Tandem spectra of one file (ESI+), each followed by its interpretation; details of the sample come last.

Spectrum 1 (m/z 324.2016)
117.0549: 999 = C5H9O3+, 115.0757: 522 = C6H11O2+, 97.0653: 122 = C6H9O+, 190.1076: 74 = C8H16NO4+, 89.0603: 52 = C4H9O2+, 289.1440: 47, 131.0704: 44 = C6H11O3+, 103.0393: 43 = C4H7O3+
175.0967: 39, 133.0860: 37, 307.1180: 36, 306.1722: 34, 306.1383: 32, 289.1078: 32
Assignment: Ion C14H30NO7+, likely [M+NH4]+ of C14H26O7; structure open. Estimated probability 0.95. It comes off at 5.1 min.
Possible structures for C14H26O7 [M+NH4]+ (probability): 0.10 C=CCOCCOCCOCCOCCOCC(=O)OC | 0.90 something else

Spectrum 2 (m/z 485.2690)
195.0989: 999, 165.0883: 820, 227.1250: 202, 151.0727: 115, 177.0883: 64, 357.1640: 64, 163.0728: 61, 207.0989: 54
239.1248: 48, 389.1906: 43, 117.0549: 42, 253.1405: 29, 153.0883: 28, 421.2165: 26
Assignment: Unassigned. It comes off at 5.1 min.

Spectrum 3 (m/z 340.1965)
131.0704: 999 = C6H11O3+, 117.0549: 210 = C5H9O3+, 103.0757: 149 = C5H11O2+, 305.1357: 54, 239.1176: 41, 193.1070: 36, 291.0970: 36, 141.0910: 30
323.1469: 28, 287.1258: 27, 189.1115: 27, 115.0755: 24, 259.1311: 22, 117.0912: 20
Assignment: Ion C14H30NO8+, likely [M+NH4]+ of C14H26O8; structure open. Estimated probability 0.94. It comes off at 5.1 min.

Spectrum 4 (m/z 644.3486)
644.3489: 999 = C28H54NO15+ (precursor), 146.0811: 859 = C6H12NO3+, 572.3277: 103 = C25H50NO13+ loss of C3H4O2, 132.0656: 67 = C5H10NO3+, 190.1076: 55 = C8H16NO4+, 438.2327: 45 = C19H36NO10+, 172.0969: 43 = C8H14NO3+, 380.1913: 43 = C16H30NO9+
103.0393: 40 = C4H7O3+, 336.1650: 34, 131.0703: 31, 366.2118: 27, 86.0606: 27, 158.0812: 27
Assignment: Precursor ion composition C28H54NO15+; no structure assigned. It comes off at 5.2 min.

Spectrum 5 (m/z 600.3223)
600.3226: 999 = C26H50NO14+ (precursor), 146.0812: 537 = C6H12NO3+, 160.0968: 352 = C7H14NO3+, 117.0548: 108 = C5H9O3+, 528.3017: 82 = C23H46NO12+ loss of C3H4O2, 292.1389: 61 = C12H22NO7+, 394.2075: 48 = C17H32NO9+, 336.1652: 45 = C14H26NO8+
132.0656: 39 = C5H10NO3+, 190.1073: 36 = C8H16NO4+, 172.0966: 35 = C8H14NO3+, 86.0606: 32 = C4H8NO+, 350.1810: 28 = C15H28NO8+, 204.1236: 24 = C9H18NO4+
Assignment: Formula only (level 4): ion C26H50NO14+; adduct uncertain. It comes off at 5.2 min.

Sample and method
Source given for the study: environmental samples
Acquired on: Q Exactive
Study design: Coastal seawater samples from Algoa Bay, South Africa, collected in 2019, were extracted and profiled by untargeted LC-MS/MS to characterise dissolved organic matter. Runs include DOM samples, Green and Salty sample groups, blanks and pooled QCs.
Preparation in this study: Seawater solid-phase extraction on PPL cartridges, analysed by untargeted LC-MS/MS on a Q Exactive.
Extract: PPL solid-phase extraction
Material: coastal sea water DOM
Title: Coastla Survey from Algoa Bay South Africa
Tags: DOM, South Africa, Algoa Bay, Environmental Metabolomics, NTS
Repository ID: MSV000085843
